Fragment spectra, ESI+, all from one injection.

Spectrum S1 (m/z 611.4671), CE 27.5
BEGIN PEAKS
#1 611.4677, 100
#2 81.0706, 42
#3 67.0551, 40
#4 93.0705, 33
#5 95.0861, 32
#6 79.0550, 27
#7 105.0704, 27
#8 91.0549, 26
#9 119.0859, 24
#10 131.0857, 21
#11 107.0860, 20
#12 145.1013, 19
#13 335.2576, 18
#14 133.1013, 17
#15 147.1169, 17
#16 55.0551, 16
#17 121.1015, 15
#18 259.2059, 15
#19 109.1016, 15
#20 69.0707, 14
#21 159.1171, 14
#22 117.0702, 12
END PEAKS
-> The ion is C39H63O5+.
Peaks:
- 611.4677 C39H63O5+ precursor
- 259.2059 C18H27O+
- 159.1171 C12H15+
- 147.1169 C11H15+
- 145.1013 C11H13+
- 133.1013 C10H13+
- 131.0857 C10H11+
- 121.1015 C9H13+
- 119.0859 C9H11+
- 117.0702 C9H9+
- 109.1016 C8H13+
- 107.0860 C8H11+
- 105.0704 C8H9+
- 95.0861 C7H11+
- 93.0705 C7H9+
- 91.0549 C7H7+
- 81.0706 C6H9+
- 79.0550 C6H7+
- 69.0707 C5H9+
- 67.0551 C5H7+
- 55.0551 C4H7+

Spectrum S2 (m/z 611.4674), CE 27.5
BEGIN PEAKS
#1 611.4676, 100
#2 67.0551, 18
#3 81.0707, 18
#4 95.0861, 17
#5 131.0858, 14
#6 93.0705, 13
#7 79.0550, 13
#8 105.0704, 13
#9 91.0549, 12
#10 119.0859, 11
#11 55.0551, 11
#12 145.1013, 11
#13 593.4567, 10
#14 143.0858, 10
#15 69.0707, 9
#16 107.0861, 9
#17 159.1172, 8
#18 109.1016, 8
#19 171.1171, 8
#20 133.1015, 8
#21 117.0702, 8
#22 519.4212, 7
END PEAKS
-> The ion is C39H63O5+.
Peaks:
- 611.4676 C39H63O5+ precursor
- 593.4567 C39H61O4+ loss of H2O
- 519.4212 C36H55O2+ loss of C3H8O3
- 171.1171 C13H15+
- 159.1172 C12H15+
- 145.1013 C11H13+
- 143.0858 C11H11+
- 133.1015 C10H13+
- 131.0858 C10H11+
- 119.0859 C9H11+
- 117.0702 C9H9+
- 109.1016 C8H13+
- 107.0861 C8H11+
- 105.0704 C8H9+
- 95.0861 C7H11+
- 93.0705 C7H9+
- 91.0549 C7H7+
- 81.0707 C6H9+
- 79.0550 C6H7+
- 69.0707 C5H9+
- 67.0551 C5H7+
- 55.0551 C4H7+

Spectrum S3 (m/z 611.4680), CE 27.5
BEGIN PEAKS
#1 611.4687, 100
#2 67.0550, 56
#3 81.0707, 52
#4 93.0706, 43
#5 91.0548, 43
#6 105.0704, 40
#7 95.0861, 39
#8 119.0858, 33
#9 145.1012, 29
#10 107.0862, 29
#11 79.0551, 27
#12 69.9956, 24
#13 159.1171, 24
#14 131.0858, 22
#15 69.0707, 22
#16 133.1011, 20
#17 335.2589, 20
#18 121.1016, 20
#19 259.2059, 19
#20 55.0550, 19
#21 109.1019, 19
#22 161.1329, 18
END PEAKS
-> The ion is C39H63O5+.
Peaks:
- 611.4687 C39H63O5+ precursor
- 335.2589 C21H35O3+
- 259.2059 C18H27O+
- 161.1329 C12H17+
- 159.1171 C12H15+
- 145.1012 C11H13+
- 133.1011 C10H13+
- 131.0858 C10H11+
- 121.1016 C9H13+
- 119.0858 C9H11+
- 109.1019 C8H13+
- 107.0862 C8H11+
- 105.0704 C8H9+
- 95.0861 C7H11+
- 93.0706 C7H9+
- 91.0548 C7H7+
- 81.0707 C6H9+
- 79.0551 C6H7+
- 69.0707 C5H9+
- 67.0550 C5H7+
- 55.0550 C4H7+

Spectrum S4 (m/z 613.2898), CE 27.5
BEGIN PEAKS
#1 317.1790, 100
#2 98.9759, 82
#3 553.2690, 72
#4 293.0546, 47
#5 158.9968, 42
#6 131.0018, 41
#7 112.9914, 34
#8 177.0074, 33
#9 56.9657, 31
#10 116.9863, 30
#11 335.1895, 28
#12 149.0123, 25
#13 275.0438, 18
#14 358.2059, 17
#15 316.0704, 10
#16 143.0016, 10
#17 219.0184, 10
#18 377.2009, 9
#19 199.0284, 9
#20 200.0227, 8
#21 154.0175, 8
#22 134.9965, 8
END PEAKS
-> Unassigned.

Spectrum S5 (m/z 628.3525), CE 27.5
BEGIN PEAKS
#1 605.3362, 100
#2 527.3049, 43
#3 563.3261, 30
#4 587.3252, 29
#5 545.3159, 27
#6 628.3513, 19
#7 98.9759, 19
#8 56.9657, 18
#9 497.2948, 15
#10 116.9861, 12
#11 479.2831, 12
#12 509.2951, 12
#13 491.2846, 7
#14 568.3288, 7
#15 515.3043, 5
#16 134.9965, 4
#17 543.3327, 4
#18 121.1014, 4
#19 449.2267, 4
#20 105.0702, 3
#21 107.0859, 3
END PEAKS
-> No confident match or formula.

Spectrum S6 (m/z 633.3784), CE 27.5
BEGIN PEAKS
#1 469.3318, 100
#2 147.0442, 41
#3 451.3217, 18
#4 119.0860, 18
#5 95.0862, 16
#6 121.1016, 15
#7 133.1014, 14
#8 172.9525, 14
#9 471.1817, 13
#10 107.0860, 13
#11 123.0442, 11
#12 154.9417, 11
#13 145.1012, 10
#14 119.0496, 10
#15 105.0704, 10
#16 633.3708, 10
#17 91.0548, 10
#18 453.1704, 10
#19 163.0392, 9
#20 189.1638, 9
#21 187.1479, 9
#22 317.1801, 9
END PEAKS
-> C39H53O7+; most likely C39H52O7 as [M+H]+. No structure assigned. Likely class: Prenol lipids.
Peaks:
- 469.3318 C30H45O4+ loss of C9H8O3
- 451.3217 C30H43O3+ loss of C9H10O4
- 189.1638 C14H21+
- 187.1479 C14H19+
- 163.0392 C9H7O3+
- 147.0442 C9H7O2+
- 145.1012 C11H13+
- 133.1014 C10H13+
- 123.0442 C7H7O2+
- 121.1016 C9H13+
- 119.0860 C9H11+
- 119.0496 C8H7O+
- 107.0860 C8H11+
- 105.0704 C8H9+
- 95.0862 C7H11+
- 91.0548 C7H7+

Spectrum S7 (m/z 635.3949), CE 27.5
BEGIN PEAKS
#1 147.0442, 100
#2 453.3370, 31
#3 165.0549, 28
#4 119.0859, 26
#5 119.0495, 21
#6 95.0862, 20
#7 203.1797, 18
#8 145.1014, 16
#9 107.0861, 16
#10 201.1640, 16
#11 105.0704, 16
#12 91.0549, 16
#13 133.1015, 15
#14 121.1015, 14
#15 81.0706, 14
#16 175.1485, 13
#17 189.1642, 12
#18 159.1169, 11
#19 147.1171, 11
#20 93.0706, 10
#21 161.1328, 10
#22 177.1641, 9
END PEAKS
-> C39H55O7+; most likely C39H54O7 as [M+H]+. No structure assigned.
Peaks:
- 453.3370 C30H45O3+ loss of C9H10O4
- 203.1797 C15H23+
- 201.1640 C15H21+
- 189.1642 C14H21+
- 177.1641 C13H21+
- 175.1485 C13H19+
- 165.0549 C9H9O3+
- 161.1328 C12H17+
- 159.1169 C12H15+
- 147.1171 C11H15+
- 147.0442 C9H7O2+
- 145.1014 C11H13+
- 133.1015 C10H13+
- 121.1015 C9H13+
- 119.0859 C9H11+
- 119.0495 C8H7O+
- 107.0861 C8H11+
- 105.0704 C8H9+
- 95.0862 C7H11+
- 93.0706 C7H9+
- 91.0549 C7H7+
- 81.0706 C6H9+

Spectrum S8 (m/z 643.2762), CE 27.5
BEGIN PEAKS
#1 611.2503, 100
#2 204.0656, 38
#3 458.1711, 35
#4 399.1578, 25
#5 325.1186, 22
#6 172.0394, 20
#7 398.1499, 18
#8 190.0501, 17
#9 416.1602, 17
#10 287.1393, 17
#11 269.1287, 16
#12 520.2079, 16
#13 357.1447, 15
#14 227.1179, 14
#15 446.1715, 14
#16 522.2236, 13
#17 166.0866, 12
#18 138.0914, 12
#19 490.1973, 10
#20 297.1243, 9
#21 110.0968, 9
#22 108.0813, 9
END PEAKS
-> Level 3: C35H38N4O8 | [M+H]+ | Ep-PxB-6 or isomer | C=CC1=C(C)C(=Cc2[nH]c(C3c4[nH]c(Cc5[nH]c(C=O)c(C)c5CCO)c(C)c4C(=O)C3C(=O)OC)c(CCC(=O)O)c2C)NC1=O.
Peaks:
- 611.2503 C34H35N4O7+ loss of CH4O
- 490.1973 C27H28N3O6+ loss of C8H11NO2
- 458.1711 C26H24N3O5+ loss of C9H15NO3
- 446.1715 C25H24N3O5+ loss of C10H15NO3
- 416.1602 C24H22N3O4+
- 399.1578 C24H21N3O3+•
- 398.1499 C24H20N3O3+
- 357.1447 C19H21N2O5+
- 325.1186 C18H17N2O4+
- 297.1243 C17H17N2O3+
- 287.1393 C16H19N2O3+
- 269.1287 C16H17N2O2+
- 227.1179 C14H15N2O+
- 204.0656 C11H10NO3+
- 190.0501 C10H8NO3+
- 172.0394 C10H6NO2+
- 166.0866 C9H12NO2+
- 138.0914 C8H12NO+

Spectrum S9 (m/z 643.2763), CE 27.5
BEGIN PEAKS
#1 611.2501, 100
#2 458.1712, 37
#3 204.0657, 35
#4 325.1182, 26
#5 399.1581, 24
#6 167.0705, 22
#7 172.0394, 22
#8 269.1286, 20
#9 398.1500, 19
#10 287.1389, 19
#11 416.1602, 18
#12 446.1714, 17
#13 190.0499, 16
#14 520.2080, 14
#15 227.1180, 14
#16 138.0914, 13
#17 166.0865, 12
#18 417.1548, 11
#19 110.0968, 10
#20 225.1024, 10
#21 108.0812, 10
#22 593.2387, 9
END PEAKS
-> [M+H]+ of C35H38N4O8. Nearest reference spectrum Ep-PxB-6, C=CC1=C(C)C(=Cc2[nH]c(C3c4[nH]c(Cc5[nH]c(C=O)c(C)c5CCO)c(C)c4C(=O)C3C(=O)OC)c(CCC(=O)O)c2C)NC1=O; the fit is partial, so an isomer is as likely.
Peaks:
- 611.2501 C34H35N4O7+ loss of CH4O
- 458.1712 C26H24N3O5+ loss of C9H15NO3
- 446.1714 C25H24N3O5+ loss of C10H15NO3
- 416.1602 C24H22N3O4+
- 399.1581 C24H21N3O3+•
- 398.1500 C24H20N3O3+
- 325.1182 C18H17N2O4+
- 287.1389 C16H19N2O3+
- 269.1286 C16H17N2O2+
- 227.1180 C14H15N2O+
- 204.0657 C11H10NO3+
- 190.0499 C10H8NO3+
- 172.0394 C10H6NO2+
- 166.0865 C9H12NO2+
- 138.0914 C8H12NO+

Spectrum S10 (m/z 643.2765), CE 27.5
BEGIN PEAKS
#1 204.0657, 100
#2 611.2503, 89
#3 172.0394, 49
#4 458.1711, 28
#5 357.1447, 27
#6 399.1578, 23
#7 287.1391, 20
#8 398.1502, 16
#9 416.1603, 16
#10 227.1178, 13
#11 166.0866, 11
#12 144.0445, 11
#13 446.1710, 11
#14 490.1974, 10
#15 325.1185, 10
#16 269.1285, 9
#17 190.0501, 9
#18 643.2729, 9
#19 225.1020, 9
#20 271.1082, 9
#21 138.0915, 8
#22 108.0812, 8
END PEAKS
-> C35H38N4O8, [M+H]+: Ep-PxB-6 or an isomer (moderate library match). C=CC1=C(C)C(=Cc2[nH]c(C3c4[nH]c(Cc5[nH]c(C=O)c(C)c5CCO)c(C)c4C(=O)C3C(=O)OC)c(CCC(=O)O)c2C)NC1=O.
Peaks:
- 643.2729 C35H39N4O8+ precursor
- 611.2503 C34H35N4O7+ loss of CH4O
- 490.1974 C27H28N3O6+ loss of C8H11NO2
- 458.1711 C26H24N3O5+ loss of C9H15NO3
- 446.1710 C25H24N3O5+ loss of C10H15NO3
- 416.1603 C24H22N3O4+
- 399.1578 C24H21N3O3+•
- 398.1502 C24H20N3O3+
- 357.1447 C19H21N2O5+
- 325.1185 C18H17N2O4+
- 287.1391 C16H19N2O3+
- 271.1082 C15H15N2O3+
- 269.1285 C16H17N2O2+
- 227.1178 C14H15N2O+
- 204.0657 C11H10NO3+
- 190.0501 C10H8NO3+
- 172.0394 C10H6NO2+
- 166.0866 C9H12NO2+
- 138.0915 C8H12NO+

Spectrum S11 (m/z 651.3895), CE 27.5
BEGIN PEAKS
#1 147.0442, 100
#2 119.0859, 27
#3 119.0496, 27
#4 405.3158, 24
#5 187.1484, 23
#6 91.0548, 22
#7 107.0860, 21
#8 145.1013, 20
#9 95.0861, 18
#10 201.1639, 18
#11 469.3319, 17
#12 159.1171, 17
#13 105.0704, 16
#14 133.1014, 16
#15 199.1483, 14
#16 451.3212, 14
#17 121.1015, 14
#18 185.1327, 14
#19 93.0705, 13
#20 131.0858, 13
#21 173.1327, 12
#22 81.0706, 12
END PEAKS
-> C39H55O8+; most likely C39H54O8 as [M+H]+. No structure assigned.
Peaks:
- 469.3319 C30H45O4+ loss of C9H10O4
- 451.3212 C30H43O3+
- 405.3158 C29H41O+
- 201.1639 C15H21+
- 199.1483 C15H19+
- 187.1484 C14H19+
- 185.1327 C14H17+
- 173.1327 C13H17+
- 159.1171 C12H15+
- 147.0442 C9H7O2+
- 145.1013 C11H13+
- 133.1014 C10H13+
- 131.0858 C10H11+
- 121.1015 C9H13+
- 119.0859 C9H11+
- 119.0496 C8H7O+
- 107.0860 C8H11+
- 105.0704 C8H9+
- 95.0861 C7H11+
- 93.0705 C7H9+
- 91.0548 C7H7+
- 81.0706 C6H9+

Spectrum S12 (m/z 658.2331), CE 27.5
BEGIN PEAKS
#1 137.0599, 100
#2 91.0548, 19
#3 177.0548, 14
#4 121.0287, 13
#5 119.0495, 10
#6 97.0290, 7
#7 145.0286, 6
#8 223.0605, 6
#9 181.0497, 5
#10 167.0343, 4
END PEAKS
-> C29H40NO16+; most likely C29H36O16 as [M+NH4]+. No structure assigned.
Peaks:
- 223.0605 C11H11O5+
- 181.0497 C9H9O4+
- 177.0548 C10H9O3+
- 167.0343 C8H7O4+
- 145.0286 C9H5O2+
- 137.0599 C8H9O2+
- 121.0287 C7H5O2+
- 119.0495 C8H7O+
- 97.0290 C5H5O2+
- 91.0548 C7H7+

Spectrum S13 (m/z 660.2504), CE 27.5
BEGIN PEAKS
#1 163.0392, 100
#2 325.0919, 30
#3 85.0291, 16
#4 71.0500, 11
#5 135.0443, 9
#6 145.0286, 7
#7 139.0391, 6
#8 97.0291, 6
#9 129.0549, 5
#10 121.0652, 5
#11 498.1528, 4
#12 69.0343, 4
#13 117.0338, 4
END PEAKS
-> C29H42NO16+; most likely C29H38O16 as [M+NH4]+. No structure assigned.
Peaks:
- 325.0919 C15H17O8+
- 163.0392 C9H7O3+
- 145.0286 C9H5O2+
- 139.0391 C7H7O3+
- 135.0443 C8H7O2+
- 129.0549 C6H9O3+
- 121.0652 C8H9O+
- 97.0291 C5H5O2+
- 85.0291 C4H5O2+
- 71.0500 C4H7O+

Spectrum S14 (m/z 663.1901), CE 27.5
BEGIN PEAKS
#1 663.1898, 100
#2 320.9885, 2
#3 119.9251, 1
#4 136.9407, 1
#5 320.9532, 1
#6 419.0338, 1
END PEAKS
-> Unassigned.

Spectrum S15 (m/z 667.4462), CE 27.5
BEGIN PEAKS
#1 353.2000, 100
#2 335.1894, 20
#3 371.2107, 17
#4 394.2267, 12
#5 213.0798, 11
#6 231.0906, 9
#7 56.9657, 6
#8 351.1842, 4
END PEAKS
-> Not annotated.

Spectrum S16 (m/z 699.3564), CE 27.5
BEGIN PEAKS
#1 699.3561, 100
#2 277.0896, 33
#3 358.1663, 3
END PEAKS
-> Unassigned.

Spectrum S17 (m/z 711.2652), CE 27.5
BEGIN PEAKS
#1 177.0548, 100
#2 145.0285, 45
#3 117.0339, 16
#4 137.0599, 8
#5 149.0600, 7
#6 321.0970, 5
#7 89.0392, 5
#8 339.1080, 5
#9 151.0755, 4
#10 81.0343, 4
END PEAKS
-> The ion is C37H43O14+.
Peaks:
- 339.1080 C16H19O8+
- 321.0970 C16H17O7+
- 177.0548 C10H9O3+
- 151.0755 C9H11O2+
- 149.0600 C9H9O2+
- 145.0285 C9H5O2+
- 137.0599 C8H9O2+
- 117.0339 C8H5O+
- 89.0392 C7H5+

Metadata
Organism listed for the study: Osmanthus fragrans
Mass spectrometer: Q Exactive
Study: Reference metabolome of Osmanthus fragrans, several tissues, redundant spectra removed
